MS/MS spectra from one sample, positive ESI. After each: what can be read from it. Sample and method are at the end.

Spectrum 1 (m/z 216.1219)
85.0644 100 C5H9O+
114.0543 4
156.1375 18
198.1112 38 C10H16NO3+
216.1217 4 C10H18NO4+ precursor
Call: C10H18NO4+; most likely C10H17NO4 as [M+H]+. No structure assigned. (p = 0.99). tR 2.5 min.
Chance of each structure for C10H17NO4 [M+H]+: 0.08 CC(=O)CCCNC(=O)CCCC(=O)O (in silico); 0.04 CC(=O)CCCC(=O)NCCCC(=O)O (in silico); 0.88 something else

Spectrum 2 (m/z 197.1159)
86.0596 4
93.0694 7 C7H9+
95.0486 93 C6H7O+
95.0849 4 C7H11+
97.0641 3
98.0958 6
99.0435 6
105.0693 4 C8H9+
107.0849 11 C8H11+
109.0640 3 C7H9O+
109.1005 10 C8H13+
113.9632 3
119.0849 12 C9H11+
133.1004 32 C10H13+
135.1159 15 C10H15+
137.0953 11 C9H13O+
139.0745 6 C8H11O2+
141.0538 100 C7H9O3+
151.1109 6 C10H15O+
161.0952 11 C11H13O+
179.1057 48 C11H15O2+
197.1158 37 C11H17O3+ precursor
Call: Level 3: related to the [M+H]+ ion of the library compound, C=CCc1cc(OC)c(O)cc1C, with +H2O (+18.0106 Da). Ion formula C11H17O3+. The formula is firmer than the structure. tR 2.3 min.

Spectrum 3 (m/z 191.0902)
75.0439 100 C3H7O2+
83.0488 5 C5H7O+
87.0437 11 C4H7O2+
101.0591 5 C5H9O2+
105.9624 69
116.9653 4
123.0910 3
131.0696 22 C6H11O3+
139.9812 5
146.0593 3
149.0800 6 C6H13O4+
149.9517 15
159.0664 3
167.9624 18
167.9762 10
191.0901 7 C8H15O5+ precursor
Call: Ion formula C8H15O5+; adduct and structure open. Possibly formed in the source. (p = 0.99). tR 2.7 min.

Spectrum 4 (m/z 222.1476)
91.0535 4
117.0691 4
119.0848 11 C9H11+
145.0639 15 C10H9O+
163.0744 100 C10H11O2+
173.0045 5
199.0571 6
204.1368 3
222.1475 82 C13H20NO2+ precursor
Call: Ion formula C13H20NO2+; adduct and structure open. (p = 1.00). tR 2.4 min.

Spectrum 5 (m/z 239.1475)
84.9593 15
89.0592 100 C4H9O2+
102.9694 3
107.0699 3
133.0851 41 C6H13O3+
151.0956 4
177.1114 4
188.0582 9
198.0422 7
215.9131 3
216.0532 45
234.0636 10
239.1481 9 C10H23O6+ precursor
Call: Ion formula C10H23O6+; adduct and structure open. Class: Organooxygen compounds. Possibly formed in the source. (p = 1.00). tR 2.4 min.

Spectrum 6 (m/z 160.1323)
79.0539 16 C6H7+
81.0695 10 C6H9+
83.0487 3
83.0851 44 C6H11+
86.0595 8 C4H8NO+
97.1006 100 C7H13+
100.0749 5 C5H10NO+
100.1114 8 C6H14N+
107.0848 29 C8H11+
113.9629 10
125.0953 70 C8H13O+
131.9733 5
142.1217 20 C8H16NO+
143.1057 10 C8H15O2+
160.1324 6 C8H18NO2+ precursor
Call: Ion formula C8H18NO2+; adduct and structure open. (p = 1.00). tR 2.9 min.

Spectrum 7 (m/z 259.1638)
96.0801 7 C6H10N+
101.0590 3
114.0907 100 C6H12NO+
128.0697 4
131.1171 4
166.9445 5
184.9549 4
194.9396 17
206.1167 5 C12H16NO2+
212.9500 13
217.9555 12
224.1270 9 C12H18NO3+
235.9665 4
241.1533 21 C12H21N2O3+
259.1624 10 C12H23N2O4+ precursor
Call: C12H23N2O4+; most likely C12H22N2O4 as [M+H]+. No structure assigned. (p = 0.95). tR 2.7 min.
Chance of each structure for C12H22N2O4 [M+H]+: 0.15 NC(=O)CCCCCNC(=O)CCCCC(=O)O (in silico); 0.85 something else

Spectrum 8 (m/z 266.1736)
79.0542 1
81.0697 1 C6H9+
84.9595 1
91.0537 1 C7H7+
93.0694 2 C7H9+
95.0850 1
105.0693 2 C8H9+
109.1004 1
110.0958 29 C7H12N+
112.1111 1 C7H14N+
120.0798 1 C8H10N+
133.1000 1
167.0884 2
220.1688 1 C14H22NO+
230.1529 1
237.9074 1
242.9084 1
248.1634 14 C15H22NO2+
266.1736 100 C15H24NO3+ precursor
Call: Ion formula C15H24NO3+; adduct and structure open. (p = 1.00). tR 2.5 min.

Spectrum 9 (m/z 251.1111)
75.0439 100 C3H7O2+
83.0489 3
87.0436 13 C4H7O2+
101.0593 5 C5H9O2+
113.0590 8 C6H9O2+
117.0539 99 C5H9O3+
131.0695 52 C6H11O3+
149.0801 8 C6H13O4+
150.0764 6
159.0644 60 C7H11O4+
173.0801 8 C8H13O4+
191.0903 42 C8H15O5+
233.1002 7 C10H17O6+
Call: C10H19O7+; most likely C10H18O7 as [M+H]+. No structure assigned. Class: Glycerolipids. (p = 0.99). tR 2.8 min.
Chance of each structure for C10H18O7 [M+H]+: 0.08 [2-acetyloxy-3-(2,3-dihydroxypropoxy)propyl] acetate, CC(=O)OCC(COCC(O)CO)OC(C)=O; 0.04 CC(=O)OCC(CO)OC(CO)COC(C)=O; 0.03 [3-(3-acetyloxy-2-hydroxypropoxy)-2-hydroxypropyl] acetate, CC(=O)OCC(O)COCC(O)COC(C)=O; 0.85 something else

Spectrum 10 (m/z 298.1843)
87.0437 22 C4H7O2+
89.0592 27 C4H9O2+
101.0592 3
103.0384 62 C4H7O3+
103.0750 6 C5H11O2+
107.0696 4 C4H11O3+
114.0908 6
121.0852 26 C5H13O3+
131.0695 21 C6H11O3+
133.0852 39 C6H13O3+
147.0641 11 C6H11O4+
151.0957 4 C6H15O4+
175.0959 4
196.0517 6
207.1215 48 C9H19O5+
224.1282 3
232.9272 4
235.1163 24 C10H19O6+
253.1269 100 C10H21O7+
Call: C12H28NO7+; most likely C12H24O7 as [M+NH4]+. No structure assigned. Class: Carboxylic acids and derivatives. (p = 0.97). tR 2.3 min.
Chance of each structure for C12H24O7 [M+NH4]+: 0.48 CCOC(=O)COCCOCCOCCOCCO; 0.52 something else

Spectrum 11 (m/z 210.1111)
105.0329 2 C7H5O+
149.9397 2
151.0381 23 C8H7O3+
186.9051 5
192.1007 41 C11H14NO2+
210.1113 100 C11H16NO3+ precursor
Call: Ion formula C11H16NO3+; adduct and structure open. (p = 1.00). tR 0.9 min.

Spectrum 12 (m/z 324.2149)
75.9766 4
97.1006 5 C7H13+
115.0376 4 C5H7O3+
120.0799 8
149.0224 100 C8H5O3+
164.0694 5 C9H10NO2+
180.9868 5
205.0847 9
289.9022 5
307.8888 4
Call: Ion formula C18H30NO4+; adduct and structure open. Class: Benzene and substituted derivatives. (p = 1.00). tR 1.6 min.

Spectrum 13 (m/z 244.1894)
86.0956 2 C5H12N+
100.0748 1
100.1114 16 C6H14N+
120.8775 10
174.9900 3
179.9142 3
193.0011 4
197.9245 6
208.1684 21 C13H22NO+
209.1636 6
220.9040 1
226.1411 3
226.1789 48 C13H24NO2+
227.1741 5
244.1883 100 C13H26NO3+ precursor
Call: Ion formula C13H26NO3+; adduct and structure open. (p = 0.97). tR 1.0 min.

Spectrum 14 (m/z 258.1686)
96.0802 6 C6H10N+
100.0750 2 C5H10NO+
111.0432 3 C6H7O2+
114.0907 55 C6H12NO+
128.0698 6 C6H10NO2+
131.1166 4
158.9729 2
176.9830 3
194.1528 6 C12H20NO+
204.1374 2 C13H18NO+
206.1168 5 C12H16NO2+
212.1638 5 C12H22NO2+
222.1477 20 C13H20NO2+
224.1270 7 C12H18NO3+
240.1579 48 C13H22NO3+
241.1295 2
241.1530 20
258.1683 100 C13H24NO4+ precursor
Call: Ion formula C13H24NO4+; adduct and structure open. (p = 0.95). tR 1.9 min.

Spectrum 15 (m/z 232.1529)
93.0694 1 C7H9+
94.0645 4 C6H8N+
96.0439 3 C5H6NO+
96.0803 1 C6H10N+
114.0905 2 C6H12NO+
122.0597 1 C7H8NO+
128.0697 2 C6H10NO2+
133.1004 2 C10H13+
150.1264 1 C10H16N+
161.0947 1
168.0645 2
176.9706 1
178.1215 10 C11H16NO+
182.9885 1
187.1426 1
196.1320 12 C11H18NO2+
208.9098 1
208.9536 4
209.0406 1
214.1425 28 C11H20NO3+
226.9643 1
232.1530 100 C11H22NO4+ precursor
Call: Ion formula C11H22NO4+; adduct and structure open. (p = 0.99). tR 0.9 min.

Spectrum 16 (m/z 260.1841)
81.0698 1
93.0694 1
96.0800 2 C6H10N+
98.0958 2 C6H12N+
107.0847 1
114.0906 4 C6H12NO+
133.1003 2 C10H13+
168.1374 1
172.9418 3
172.9526 1
190.9507 3
195.8869 3
195.9564 3
206.1528 4 C13H20NO+
213.9675 3
224.1633 15 C13H22NO2+
242.1737 36 C13H24NO3+
260.1841 100 C13H26NO4+ precursor
Call: Ion formula C13H26NO4+; adduct and structure open. (p = 1.00). tR 0.9 min.

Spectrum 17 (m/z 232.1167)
86.0596 100 C4H8NO+
101.0591 4 C5H9O2+
111.0434 5 C6H7O2+
129.0537 3
150.0904 9 C9H12NO+
178.0851 14 C10H12NO2+
186.1114 8 C9H16NO3+
196.0956 4
214.1062 4 C10H16NO4+
214.1344 4
232.1178 5 C10H18NO5+ precursor
Call: C10H18NO5+; most likely C10H17NO5 as [M+H]+. No structure assigned. Class: Carboxylic acids and derivatives. (p = 0.99). tR 2.3 min.
Chance of each structure for C10H17NO5 [M+H]+: 0.15 6-(3-carboxypropylamino)-6-oxohexanoic acid, O=C(O)CCCCC(=O)NCCCC(=O)O (in silico); 0.85 something else

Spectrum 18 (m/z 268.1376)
75.0439 51 C3H7O2+
87.0437 6 C4H7O2+
89.0593 4
101.0591 4
103.0383 7 C4H7O3+
113.0591 5 C6H9O2+
117.0540 54 C5H9O3+
131.0695 42 C6H11O3+
149.0798 4 C6H13O4+
159.0644 65 C7H11O4+
173.0799 4 C8H13O4+
191.0903 100 C8H15O5+
233.1008 16 C10H17O6+
250.1588 3
259.1650 8
Call: C10H22NO7+; most likely C10H18O7 as [M+NH4]+. No structure assigned. (p = 0.98). tR 2.9 min.
Chance of each structure for C10H18O7 [M+NH4]+: 0.16 CC(=O)OCC(CO)OC(CO)COC(C)=O; 0.09 [2-acetyloxy-3-(2,3-dihydroxypropoxy)propyl] acetate, CC(=O)OCC(COCC(O)CO)OC(C)=O; 0.05 [3-(3-acetyloxy-2-hydroxypropoxy)-2-hydroxypropyl] acetate, CC(=O)OCC(O)COCC(O)COC(C)=O; 0.04 CC(=O)OCC(COC(CO)CO)OC(C)=O (in silico); 0.04 [3-(2-acetyloxy-3-hydroxypropoxy)-2-hydroxypropyl] acetate, CC(=O)OCC(O)COCC(CO)OC(C)=O; 0.62 something else

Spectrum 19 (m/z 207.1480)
105.0693 29 C8H9+
122.0956 5 C8H12N+
190.1215 100 C12H16NO+
207.1483 24 C12H19N2O+ precursor
Call: C12H19N2O+; most likely C12H18N2O as [M+H]+. No structure assigned. (p = 0.94). tR 2.6 min.
Chance of each structure for C12H18N2O [M+H]+: 0.22 4-amino-N-(2-phenylethyl)butanamide, NCCCC(=O)NCCc1ccccc1; 0.78 something else

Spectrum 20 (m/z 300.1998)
89.0592 100 C4H9O2+
107.0696 4 C4H11O3+
133.0851 67 C6H13O3+
177.1112 21
195.1215 5 C8H19O5+
198.1476 17 C11H20NO2+
216.1583 47 C11H22NO3+
239.1479 4 C10H23O6+
283.1735 60 C12H27O7+
Call: Ion formula C12H30NO7+; adduct and structure open. Class: Organooxygen compounds. (p = 1.00). tR 2.8 min.

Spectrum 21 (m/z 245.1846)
83.0851 4 C6H11+
100.1114 81 C6H14N+
117.1378 6 C6H17N2+
209.1636 18 C12H21N2O+
210.1477 3
227.1740 10 C12H23N2O2+
245.1845 100 C12H25N2O3+ precursor
Call: C12H25N2O3+; most likely C12H24N2O3 as [M+H]+. No structure assigned. (p = 0.99). tR 1.2 min.
Chance of each structure for C12H24N2O3 [M+H]+: 0.22 6-(6-aminohexylamino)-6-oxohexanoic acid, NCCCCCCNC(=O)CCCCC(=O)O (in silico); 0.78 something else

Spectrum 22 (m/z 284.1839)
85.0644 2 C5H9O+
87.0434 2 C4H7O2+
89.0591 10
96.0803 2 C6H10N+
103.0385 6 C4H7O3+
103.0749 1 C5H11O2+
107.0847 2 C8H11+
114.0906 3 C6H12NO+
121.0645 2 C8H9O+
121.9652 2
133.0849 5
167.1060 2 C10H15O2+
210.1475 17 C12H20NO2+
220.1681 5 C14H22NO+
230.1529 2 C15H20NO+
238.1786 5 C14H24NO2+
239.1466 3
248.1632 9 C15H22NO2+
266.1006 2
266.1739 21 C15H24NO3+
267.1427 2
284.1841 100 C15H26NO4+ precursor
Call: Ion formula C15H26NO4+; adduct and structure open. (p = 0.99). tR 3.0 min.

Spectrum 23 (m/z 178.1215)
91.0536 12 C7H7+
119.0483 38 C8H7O+
178.1212 100 C11H16NO+ precursor
Call: Ion formula C11H16NO+; adduct and structure open. (p = 0.99). tR 0.7 min.
Chance of each structure for C11H16NO [M]+: 0.19 trimethyl(phenacyl)azanium, C[N+](C)(C)CC(=O)c1ccccc1; 0.06 [(E)-2-(4-hydroxyphenyl)ethenyl]-trimethylazanium, C[N+](C)(C)C=Cc1ccc(O)cc1; 0.06 trimethyl-(4-methylbenzoyl)azanium, Cc1ccc(C(=O)[N+](C)(C)C)cc1; 0.04 (2-formylphenyl)methyl-trimethylazanium, C[N+](C)(C)Cc1ccccc1C=O; 0.65 something else

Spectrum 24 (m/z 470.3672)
83.0850 2 C6H11+
100.1114 30 C6H14N+
111.0433 1 C6H7O2+
128.0698 3 C6H10NO2+
139.0858 2 C7H11N2O+
140.0697 1
182.1528 4 C11H20NO+
209.1634 16 C12H21N2O+
210.1475 19 C12H20NO2+
226.1892 2 C12H24N3O+
227.1742 6 C12H23N2O2+
244.2004 6 C12H26N3O2+
326.2773 3 C18H36N3O2+
336.2248 2
337.2086 3
343.3040 6 C18H39N4O2+
354.2352 1 C18H32N3O4+
435.3307 2 C24H43N4O3+
452.3560 3 C24H46N5O3+
453.3407 10 C24H45N4O4+
470.3670 100 C24H48N5O4+ precursor
Call: C24H48N5O4+; most likely C24H47N5O4 as [M+H]+. No structure assigned. (p = 0.99). tR 3.0 min.

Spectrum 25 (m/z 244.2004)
83.0851 3
100.0751 3
100.1115 88 C6H14N+
117.1380 5 C6H17N2+
120.8776 5
128.0698 5 C6H10NO2+
197.9246 4
208.1682 3
209.1636 28 C12H21N2O+
226.1429 5
226.1777 6
227.1741 22 C12H23N2O2+
244.2012 100 C12H26N3O2+ precursor
Call: C12H26N3O2+; most likely C12H25N3O2 as [M+H]+. No structure assigned. (p = 0.95). tR 0.9 min.
Chance of each structure for C12H25N3O2 [M+H]+: 0.36 N'-(6-aminohexyl)hexanediamide, NCCCCCCNC(=O)CCCCC(N)=O; 0.64 something else

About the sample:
Source given for the study: environmental samples
Mass spectrometer: Q Exactive
Preparation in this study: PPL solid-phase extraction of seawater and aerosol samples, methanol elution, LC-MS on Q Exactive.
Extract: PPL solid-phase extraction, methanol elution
Time: bloom 2B
Data set: IIN - MART2018 Sea Spray Aerosol
